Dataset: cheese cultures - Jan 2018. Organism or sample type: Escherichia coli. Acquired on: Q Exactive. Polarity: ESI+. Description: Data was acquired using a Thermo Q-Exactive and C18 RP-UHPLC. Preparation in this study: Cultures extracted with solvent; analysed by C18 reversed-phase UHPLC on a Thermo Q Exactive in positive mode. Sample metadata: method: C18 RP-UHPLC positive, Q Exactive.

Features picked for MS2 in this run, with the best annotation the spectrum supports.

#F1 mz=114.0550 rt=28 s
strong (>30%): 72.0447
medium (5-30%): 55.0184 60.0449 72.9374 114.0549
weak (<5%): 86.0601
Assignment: The ion is C5H8NO2+. May be an in-source fragment.
Peaks:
- 55.0184 C3H3O+
- 60.0449 C2H6NO+
- 72.0447 C3H6NO+
- 114.0549 precursor

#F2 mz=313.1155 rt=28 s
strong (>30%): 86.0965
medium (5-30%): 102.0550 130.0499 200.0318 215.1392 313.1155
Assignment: Ion C10H22N2O7P+, likely [M+H]+ of C10H21N2O7P; structure open. Likely class: Carboxylic acids and derivatives. This ion alone may not settle the call.
Peaks:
- 86.0965 C5H12N+
- 102.0550 C4H8NO2+
- 130.0499 C5H8NO3+
- 200.0318 C4H11NO6P+
- 215.1392 C10H19N2O3+
- 313.1155 precursor

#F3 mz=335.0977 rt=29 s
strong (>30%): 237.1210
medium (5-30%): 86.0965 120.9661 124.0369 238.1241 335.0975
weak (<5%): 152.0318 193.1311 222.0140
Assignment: Ion C10H21N2NaO7P+, likely [M+Na]+ of C10H21N2O7P; structure open. Likely class: Carboxylic acids and derivatives.
Structure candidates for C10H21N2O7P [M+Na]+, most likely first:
- CCC(C)C(N)C(=O)NC(C(=O)O)C(C)OP(=O)(O)O (in silico), p=0.12
- CC(C)CC(N)C(=O)NC(C(=O)O)C(C)OP(=O)(O)O (in silico), p=0.07
- something else, p=0.81
Peaks:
- 86.0965 C5H12N+
- 124.0369 C4H7NNaO2+
- 193.1311 C9H18N2NaO+
- 222.0140 C4H10NNaO6P+
- 237.1210 C10H18N2NaO3+
- 335.0975 precursor

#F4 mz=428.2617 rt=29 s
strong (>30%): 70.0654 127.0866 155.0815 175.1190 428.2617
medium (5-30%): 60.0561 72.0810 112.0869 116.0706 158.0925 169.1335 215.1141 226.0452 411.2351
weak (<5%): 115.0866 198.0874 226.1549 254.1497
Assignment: Ion C18H34N7O5+, likely [M+H]+ of C18H33N7O5; structure open. Likely class: Polypeptides.
Peaks:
- 70.0654 C4H8N+
- 72.0810 C4H10N+
- 112.0869 C5H10N3+
- 115.0866 C5H11N2O+
- 116.0706 C5H10NO2+
- 127.0866 C6H11N2O+
- 155.0815 C7H11N2O2+
- 158.0925 C6H12N3O2+
- 169.1335 C9H17N2O+
- 175.1190 C6H15N4O2+
- 198.0874 C8H12N3O3+
- 215.1141 C8H15N4O3+
- 226.0452 C8H8N3O5+
- 226.1549 C11H20N3O2+
- 254.1497 C12H20N3O3+
- 411.2351 C18H31N6O5+
- 428.2617 precursor

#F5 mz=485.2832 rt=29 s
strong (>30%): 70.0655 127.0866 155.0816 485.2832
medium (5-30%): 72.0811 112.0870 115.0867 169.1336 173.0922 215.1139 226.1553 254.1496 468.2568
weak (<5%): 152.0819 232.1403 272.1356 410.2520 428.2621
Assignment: Ion C20H37N8O6+, likely [M+H]+ of C20H36N8O6; structure open. Likely class: Polypeptides.
Structure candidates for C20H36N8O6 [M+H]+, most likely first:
- CC(C)C(NC(=O)C1CCCN1C(=O)CN)C(=O)NC(CCCNC(=N)N)C(=O)NCC(=O)O (in silico), p=0.16
- something else, p=0.84
Peaks:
- 70.0655 C4H8N+
- 72.0811 C4H10N+
- 112.0870 C5H10N3+
- 115.0867 C5H11N2O+
- 127.0866 C6H11N2O+
- 152.0819 C7H10N3O+
- 155.0816 C7H11N2O2+
- 169.1336 C9H17N2O+
- 173.0922 C7H13N2O3+
- 215.1139 C8H15N4O3+
- 226.1553 C11H20N3O2+
- 232.1403 C8H18N5O3+
- 254.1496 C12H20N3O3+
- 272.1356 C10H18N5O4+
- 410.2520 C18H32N7O4+
- 428.2621 C18H34N7O5+
- 468.2568 C20H34N7O6+
- 485.2832 precursor

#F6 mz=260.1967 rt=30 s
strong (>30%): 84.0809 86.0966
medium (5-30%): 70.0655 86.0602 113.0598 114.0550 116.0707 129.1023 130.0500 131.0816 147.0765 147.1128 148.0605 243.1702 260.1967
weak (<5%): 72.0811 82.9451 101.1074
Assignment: Ion C12H26N3O3+, likely [M+H]+ of C12H25N3O3; structure open. Likely class: Carboxylic acids and derivatives.
Structure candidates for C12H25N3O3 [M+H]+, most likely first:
- isoleucyl-lysine, CCC(C)C(N)C(=O)NC(CCCCN)C(=O)O, p=0.17
- leucyllysine, CC(C)CC(N)C(=O)NC(CCCCN)C(=O)O, p=0.10
- H-Lys-Leu-OH, CC(C)CC(NC(=O)C(N)CCCCN)C(=O)O, p=0.04
- Lysyl-Isoleucine, CCC(C)C(NC(=O)C(N)CCCCN)C(=O)O, p=0.04
- something else, p=0.65
Peaks:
- 70.0655 C4H8N+
- 84.0809 C5H10N+
- 86.0602 C4H8NO+
- 86.0966 C5H12N+
- 101.1074 C5H13N2+
- 113.0598 C6H9O2+
- 114.0550 C5H8NO2+
- 116.0707 C5H10NO2+
- 129.1023 C6H13N2O+
- 130.0500 C5H8NO3+
- 131.0816 C5H11N2O2+
- 147.0765 C5H11N2O3+
- 147.1128 C6H15N2O2+
- 243.1702 C12H23N2O3+
- 260.1967 precursor

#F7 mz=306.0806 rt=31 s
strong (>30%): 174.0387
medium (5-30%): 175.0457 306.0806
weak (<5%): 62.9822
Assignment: Ion C10H13N5NaO5+, likely [M+Na]+ of C10H13N5O5; structure open.
Structure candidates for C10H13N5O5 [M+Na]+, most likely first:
- Guanosine, Nc1nc2c(ncn2C2OC(CO)C(O)C2O)c(=O)[nH]1, p=0.26
- Nc1c2ncn(C3OC(CO)C(O)C3O)c2nc[n+]1[O-], p=0.03
- something else, p=0.71
Peaks:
- 174.0387 C5H5N5NaO+
- 175.0457 C4H7N4O4+
- 306.0806 precursor

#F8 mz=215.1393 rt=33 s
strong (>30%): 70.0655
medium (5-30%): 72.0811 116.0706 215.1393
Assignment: The ion is C10H19N2O3+. Likely class: Carboxylic acids and derivatives.
Peaks:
- 70.0655 C4H8N+
- 72.0811 C4H10N+
- 116.0706 C5H10NO2+
- 215.1393 precursor

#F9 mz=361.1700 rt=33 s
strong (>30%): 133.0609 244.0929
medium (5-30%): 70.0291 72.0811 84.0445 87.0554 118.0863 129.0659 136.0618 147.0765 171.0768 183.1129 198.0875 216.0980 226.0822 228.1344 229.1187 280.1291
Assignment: Ion C14H25N4O7+, likely [M+H]+ of C14H24N4O7; structure open.
Peaks:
- 70.0291 C3H4NO+
- 72.0811 C4H10N+
- 84.0445 C4H6NO+
- 87.0554 C3H7N2O+
- 118.0863 C5H12NO2+
- 129.0659 C5H9N2O2+
- 133.0609 C4H9N2O3+
- 147.0765 C5H11N2O3+
- 171.0768 C7H11N2O3+
- 183.1129 C9H15N2O2+
- 198.0875 C8H12N3O3+
- 216.0980 C8H14N3O4+
- 226.0822 C9H12N3O4+
- 228.1344 C10H18N3O3+
- 229.1187 C10H17N2O4+
- 244.0929 C9H14N3O5+
- 280.1291 C13H18N3O4+

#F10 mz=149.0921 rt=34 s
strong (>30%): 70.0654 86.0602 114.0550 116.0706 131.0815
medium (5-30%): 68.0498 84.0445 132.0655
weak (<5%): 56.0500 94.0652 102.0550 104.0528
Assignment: The ion is C5H13N2O3+. Likely class: Carboxylic acids and derivatives.
Peaks:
- 68.0498 C4H6N+
- 70.0654 C4H8N+
- 84.0445 C4H6NO+
- 86.0602 C4H8NO+
- 114.0550 C5H8NO2+
- 131.0815 C5H11N2O2+
- 132.0655 C5H10NO3+

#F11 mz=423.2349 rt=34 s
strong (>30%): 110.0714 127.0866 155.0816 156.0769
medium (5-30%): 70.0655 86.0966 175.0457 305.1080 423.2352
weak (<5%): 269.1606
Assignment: Ion C19H31N6O5+, likely [M+H]+ of C19H30N6O5; structure open. Likely class: Polypeptides.
Structure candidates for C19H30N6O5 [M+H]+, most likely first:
- CC(C)CC(NC(=O)C1CCCN1C(=O)CN)C(=O)NC(Cc1cnc[nH]1)C(=O)O (in silico), p=0.19
- CCC(C)C(NC(=O)C1CCCN1C(=O)CN)C(=O)NC(Cc1cnc[nH]1)C(=O)O (in silico), p=0.03
- something else, p=0.78
Peaks:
- 70.0655 C4H8N+
- 86.0966 C5H12N+
- 110.0714 C5H8N3+
- 127.0866 C6H11N2O+
- 155.0816 C7H11N2O2+
- 156.0769 C6H10N3O2+
- 175.0457 C4H7N4O4+
- 423.2352 precursor

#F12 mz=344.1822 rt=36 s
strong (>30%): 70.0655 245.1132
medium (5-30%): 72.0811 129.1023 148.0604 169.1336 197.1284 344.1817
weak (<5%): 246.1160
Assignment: Ion C15H26N3O6+, likely [M+H]+ of C15H25N3O6; structure open. Likely class: Polypeptides.
Structure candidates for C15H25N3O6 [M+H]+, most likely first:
- Val-Pro-Glu, CC(C)C(N)C(=O)N1CCCC1C(=O)NC(CCC(=O)O)C(=O)O, p=0.53
- something else, p=0.47
Peaks:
- 70.0655 C4H8N+
- 72.0811 C4H10N+
- 129.1023 C6H13N2O+
- 148.0604 C5H10NO4+
- 169.1336 C9H17N2O+
- 197.1284 C10H17N2O2+
- 245.1132 C10H17N2O5+
- 344.1817 precursor

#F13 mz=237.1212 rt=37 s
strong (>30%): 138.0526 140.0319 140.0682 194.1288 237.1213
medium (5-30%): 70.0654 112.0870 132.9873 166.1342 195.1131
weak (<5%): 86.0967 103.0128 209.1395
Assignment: Ion C10H18N2NaO3+, likely [M+Na]+ of C10H18N2O3; structure open. Likely class: Carboxylic acids and derivatives.
Peaks:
- 70.0654 C4H8N+
- 138.0526 C5H9NNaO2+
- 140.0319 C4H7NNaO3+
- 140.0682 C5H11NNaO2+
- 195.1131 C10H15N2O2+
- 237.1213 precursor

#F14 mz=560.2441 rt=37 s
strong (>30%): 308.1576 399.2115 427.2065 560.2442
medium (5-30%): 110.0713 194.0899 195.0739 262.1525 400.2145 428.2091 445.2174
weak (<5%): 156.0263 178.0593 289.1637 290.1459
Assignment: Ion C23H35N7NaO8+, likely [M+Na]+ of C23H35N7O8; structure open. Likely class: Polypeptides.
Structure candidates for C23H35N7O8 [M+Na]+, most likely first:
- CC(C)CC(NC(=O)C1CCCN1C(=O)CN)C(=O)NC(Cc1cnc[nH]1)C(=O)NC(CC(=O)O)C(=O)O (in silico), p=0.07
- CCC(C)C(NC(=O)C1CCCN1C(=O)CN)C(=O)NC(Cc1cnc[nH]1)C(=O)NC(CC(=O)O)C(=O)O (in silico), p=0.03
- something else, p=0.90
Peaks:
- 110.0713 C5H8N3+
- 178.0593 C6H9N3NaO2+
- 194.0899 C7H13N3NaO2+
- 195.0739 C7H12N2NaO3+
- 262.1525 C12H21N3NaO2+
- 445.2174 C19H30N6NaO5+
- 560.2442 precursor

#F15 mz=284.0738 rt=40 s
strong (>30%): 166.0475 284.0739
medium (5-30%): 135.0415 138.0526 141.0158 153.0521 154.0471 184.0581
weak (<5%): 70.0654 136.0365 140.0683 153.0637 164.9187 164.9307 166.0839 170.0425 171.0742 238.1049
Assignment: Ion C10H15NNaO7+, likely [M+Na]+ of C10H15NO7; structure open. Likely class: Carboxylic acids and derivatives.
Structure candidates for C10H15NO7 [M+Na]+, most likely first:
- 2-(3-carboxypropanoylamino)hexanedioic acid, O=C(O)CCCC(NC(=O)CCC(=O)O)C(=O)O, p=0.49
- CC(=O)NC(CCOC(=O)CCC(=O)O)C(=O)O (in silico), p=0.04
- something else, p=0.47
Peaks:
- 70.0654 C4H8N+
- 135.0415 C6H8NaO2+
- 136.0365 C5H7NNaO2+
- 138.0526 C5H9NNaO2+
- 140.0683 C5H11NNaO2+
- 141.0158 C4H6NaO4+
- 153.0521 C6H10NaO3+
- 154.0471 C5H9NNaO3+
- 166.0475 C6H9NNaO3+
- 166.0839 C7H13NNaO2+
- 170.0425 C5H9NNaO4+
- 184.0581 C6H11NNaO4+
- 284.0739 precursor

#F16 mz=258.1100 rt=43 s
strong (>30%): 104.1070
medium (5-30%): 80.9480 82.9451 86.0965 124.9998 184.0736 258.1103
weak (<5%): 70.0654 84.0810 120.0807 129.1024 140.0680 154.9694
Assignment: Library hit: Glycero-3-phosphocholine; C8H21NO6P; [M]+; C[N+](C)(C)CCOP(=O)(O)OCC(O)CO. (Lipids and lipid-like molecules > Glycerophospholipids).
Peaks:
- 86.0965 C5H12N+
- 104.1070 C5H14NO+
- 124.9998 C2H6O4P+
- 184.0736 C5H15NO4P+
- 258.1103 precursor

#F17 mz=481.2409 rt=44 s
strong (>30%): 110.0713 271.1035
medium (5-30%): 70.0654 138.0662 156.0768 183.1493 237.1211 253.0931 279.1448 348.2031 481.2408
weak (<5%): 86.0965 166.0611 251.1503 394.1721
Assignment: Ion C21H33N6O7+, likely [M+H]+ of C21H32N6O7; structure open. Likely class: Polypeptides.
Structure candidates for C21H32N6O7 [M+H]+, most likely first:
- CC(C)CC(NC(=O)C1CCCN1)C(=O)NC(Cc1cnc[nH]1)C(=O)NC(CC(=O)O)C(=O)O (in silico), p=0.14
- CCC(C)C(NC(=O)C1CCCN1)C(=O)NC(Cc1cnc[nH]1)C(=O)NC(CC(=O)O)C(=O)O (in silico), p=0.06
- something else, p=0.80
Peaks:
- 70.0654 C4H8N+
- 110.0713 C5H8N3+
- 138.0662 C6H8N3O+
- 156.0768 C6H10N3O2+
- 183.1493 C10H19N2O+
- 251.1503 C12H19N4O2+
- 253.0931 C10H13N4O4+
- 271.1035 C10H15N4O5+
- 394.1721 C17H24N5O6+
- 481.2408 precursor

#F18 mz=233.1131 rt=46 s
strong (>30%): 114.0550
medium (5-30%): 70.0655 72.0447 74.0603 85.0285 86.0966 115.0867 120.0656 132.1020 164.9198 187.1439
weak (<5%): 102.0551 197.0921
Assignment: Ion C9H17N2O5+, likely [M+H]+ of C9H16N2O5; structure open.
Structure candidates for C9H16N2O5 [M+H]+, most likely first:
- 2-(3-acetamidopropanoylamino)-3-hydroxybutanoic acid, CC(=O)NCCC(=O)NC(C(=O)O)C(C)O, p=0.49
- something else, p=0.51
Peaks:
- 70.0655 C4H8N+
- 72.0447 C3H6NO+
- 74.0603 C3H8NO+
- 85.0285 C4H5O2+
- 86.0966 C5H12N+
- 102.0551 C4H8NO2+
- 114.0550 C5H8NO2+
- 115.0867 C5H11N2O+
- 120.0656 C4H10NO3+
- 132.1020 C6H14NO2+

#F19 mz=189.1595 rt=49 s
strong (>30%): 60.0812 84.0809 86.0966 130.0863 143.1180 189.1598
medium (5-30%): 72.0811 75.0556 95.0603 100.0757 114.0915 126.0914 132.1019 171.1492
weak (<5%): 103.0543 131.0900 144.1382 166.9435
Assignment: The ion is C9H21N2O2+. Likely class: Carboxylic acids and derivatives.
Peaks:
- 60.0812 C3H10N+
- 72.0811 C4H10N+
- 75.0556 C2H7N2O+
- 84.0809 C5H10N+
- 86.0966 C5H12N+
- 95.0603 C5H7N2+
- 100.0757 C5H10NO+
- 114.0915 C6H12NO+
- 126.0914 C7H12NO+
- 130.0863 C6H12NO2+
- 132.1019 C6H14NO2+
- 143.1180 C7H15N2O+
- 171.1492 C9H19N2O+
- 189.1598 precursor

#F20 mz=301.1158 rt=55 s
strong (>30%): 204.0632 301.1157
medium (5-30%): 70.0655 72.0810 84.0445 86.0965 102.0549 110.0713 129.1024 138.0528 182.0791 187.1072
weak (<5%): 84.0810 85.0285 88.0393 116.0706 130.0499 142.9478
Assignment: Ion C14H18N2NaO4+, likely [M+Na]+ of C14H18N2O4; structure open. Likely class: Carboxylic acids and derivatives.
Structure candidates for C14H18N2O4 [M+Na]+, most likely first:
- prolyltyrosine, O=C(O)C(Cc1ccc(O)cc1)NC(=O)C1CCCN1, p=0.15
- something else, p=0.85
Peaks:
- 70.0655 C4H8N+
- 72.0810 C4H10N+
- 84.0445 C4H6NO+
- 84.0810 C5H10N+
- 86.0965 C5H12N+
- 102.0549 C4H8NO2+
- 129.1024 C6H13N2O+
- 138.0528 C5H9NNaO2+
- 182.0791 C7H13NNaO3+
- 187.1072 C8H15N2O3+
- 204.0632 C9H11NNaO3+
- 301.1157 precursor
